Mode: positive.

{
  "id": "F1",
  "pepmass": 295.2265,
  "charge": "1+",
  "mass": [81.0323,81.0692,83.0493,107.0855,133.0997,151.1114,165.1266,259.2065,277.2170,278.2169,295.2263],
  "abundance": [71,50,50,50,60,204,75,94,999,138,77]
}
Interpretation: Ion formula C18H31O3+; adduct and structure open. (p = 1.00). It comes off at 361 s.
Peak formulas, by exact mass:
  295.2263 C18H31O3+ (precursor)
  277.2170 C18H29O2+
  259.2065 C18H27O+
  165.1266 C11H17O+
  151.1114 C10H15O+
  107.0855 C8H11+
  83.0493 C5H7O+
  81.0692 C6H9+

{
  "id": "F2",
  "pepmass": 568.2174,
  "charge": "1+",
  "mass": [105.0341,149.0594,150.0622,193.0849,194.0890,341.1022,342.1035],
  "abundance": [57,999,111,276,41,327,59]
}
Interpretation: Likely formula C30H30O10 ([M+NH4]+, ion C30H34NO10+). Class: Benzene and substituted derivatives. (p = 0.99). It comes off at 353 s.
Possible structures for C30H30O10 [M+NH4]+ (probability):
  O=C(OCCOCCOC(=O)c1ccccc1C(=O)OCCOCCOC(=O)c1ccccc1)c1ccccc1 (in silico), p=15%
  O=C(OCCOCCOC(=O)c1ccc(C(=O)OCCOCCOC(=O)c2ccccc2)cc1)c1ccccc1 (in silico), p=6%
  something else, p=79%
Peak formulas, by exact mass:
  341.1022 C19H17O6+
  193.0849 C11H13O3+
  149.0594 C9H9O2+
  105.0341 C7H5O+

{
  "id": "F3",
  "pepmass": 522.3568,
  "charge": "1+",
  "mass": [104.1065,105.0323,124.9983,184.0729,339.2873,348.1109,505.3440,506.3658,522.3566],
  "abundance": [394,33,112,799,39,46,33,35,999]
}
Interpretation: Fragments are those of a lysophosphatidylcholine. Mass fits LPC 18:1, C26H52NO7P, as [M+H]+. Double-bond position and branching are not determined. It comes off at 355 s.
Peak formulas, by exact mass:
  522.3566 C26H53NO7P+ (precursor)
  339.2873 C21H39O3+
  184.0729 C5H15NO4P+
  104.1065 C5H14NO+

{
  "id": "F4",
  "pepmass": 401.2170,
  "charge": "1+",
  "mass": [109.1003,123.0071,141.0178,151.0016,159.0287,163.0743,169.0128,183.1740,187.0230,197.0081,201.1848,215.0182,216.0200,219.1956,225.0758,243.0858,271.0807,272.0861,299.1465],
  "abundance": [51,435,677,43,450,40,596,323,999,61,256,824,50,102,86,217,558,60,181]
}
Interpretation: Likely formula C20H32O8 ([M+H]+, ion C20H33O8+). Class: Carboxylic acids and derivatives. (p = 0.95). It comes off at 370 s.
Peak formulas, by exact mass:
  271.0807 C12H15O7+
  243.0858 C11H15O6+
  225.0758 C11H13O5+
  219.1956 C12H27O3+
  215.0182 C8H7O7+
  201.1848 C12H25O2+
  197.0081 C8H5O6+
  187.0230 C7H7O6+
  183.1740 C12H23O+
  169.0128 C7H5O5+
  163.0743 C10H11O2+
  159.0287 C6H7O5+
  141.0178 C6H5O4+
  109.1003 C8H13+

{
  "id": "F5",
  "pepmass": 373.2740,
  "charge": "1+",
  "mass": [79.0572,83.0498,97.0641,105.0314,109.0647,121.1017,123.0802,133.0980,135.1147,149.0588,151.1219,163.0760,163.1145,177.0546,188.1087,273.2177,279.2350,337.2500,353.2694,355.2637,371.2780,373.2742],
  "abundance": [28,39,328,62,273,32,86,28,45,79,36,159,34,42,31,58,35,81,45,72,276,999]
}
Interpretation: Ion formula C24H37O3+; adduct and structure open. Class: Steroids and steroid derivatives. (p = 0.98). It comes off at 351 s.
Possible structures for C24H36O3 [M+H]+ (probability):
  CC(=O)OCC(C)C1CCC2C3CCC4=CC(=O)CCC4(C)C3CCC12C, p=8%
  CCC(OC(C)=O)C1CCC2C3CCC4=CC(=O)CCC4(C)C3CCC12C, p=3%
  COC(=O)CCCC1CCC2C3CCC4=CC(=O)CCC4(C)C3CCC12C, p=3%
  CCCOC(=O)CC1CCC2C3CCC4=CC(=O)CCC4(C)C3CCC12C, p=3%
  something else, p=83%
Peak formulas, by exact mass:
  373.2742 C24H37O3+ (precursor)
  355.2637 C24H35O2+
  337.2500 C24H33O+
  177.0546 C10H9O3+
  149.0588 C9H9O2+
  123.0802 C8H11O+
  121.1017 C9H13+
  109.0647 C7H9O+
  97.0641 C6H9O+
  83.0498 C5H7O+

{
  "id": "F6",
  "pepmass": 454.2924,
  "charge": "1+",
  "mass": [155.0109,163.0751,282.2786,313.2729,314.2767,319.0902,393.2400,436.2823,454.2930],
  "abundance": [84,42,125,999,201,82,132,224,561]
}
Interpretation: [M+H]+ of LPE 16:0, C21H44NO7P (rule-based lipid annotation). It comes off at 342 s.
Peak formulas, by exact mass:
  454.2930 C21H45NO7P+ (precursor)
  436.2823 C21H43NO6P+
  393.2400 C19H38O6P+
  313.2729 C19H37O3+
  282.2786 C18H36NO+
  163.0751 C10H11O2+
  155.0109 C3H8O5P+

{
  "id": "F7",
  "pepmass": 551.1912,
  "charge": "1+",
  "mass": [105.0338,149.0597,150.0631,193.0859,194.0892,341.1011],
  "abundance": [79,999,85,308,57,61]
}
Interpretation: Likely formula C30H30O10 ([M+H]+, ion C30H31O10+). Class: Benzene and substituted derivatives. (p = 0.98). It comes off at 354 s.
Possible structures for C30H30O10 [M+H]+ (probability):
  O=C(OCCOCCOC(=O)c1ccccc1C(=O)OCCOCCOC(=O)c1ccccc1)c1ccccc1 (in silico), p=22%
  something else, p=78%
Peak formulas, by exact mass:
  341.1011 C19H17O6+
  193.0859 C11H13O3+
  149.0597 C9H9O2+
  105.0338 C7H5O+

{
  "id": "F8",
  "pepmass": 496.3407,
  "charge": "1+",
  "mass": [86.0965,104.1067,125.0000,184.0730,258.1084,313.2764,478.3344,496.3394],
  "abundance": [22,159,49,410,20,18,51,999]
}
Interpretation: Fragments are those of a lysophosphatidylcholine. Mass fits LPC 16:0, C24H50NO7P, as [M+H]+. It comes off at 346 s.
Peak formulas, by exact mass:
  496.3394 C24H51NO7P+ (precursor)
  258.1084 C8H21NO6P+
  184.0730 C5H15NO4P+
  125.0000 C2H6O4P+
  104.1067 C5H14NO+
  86.0965 C5H12N+

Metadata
Organism or sample type: Homo sapiens
Acquired on: maXis
Study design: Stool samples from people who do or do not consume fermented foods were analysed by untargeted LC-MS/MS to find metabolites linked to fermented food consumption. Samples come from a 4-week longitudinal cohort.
Run details: material: feces
Project: Danone fermentation study
Accession: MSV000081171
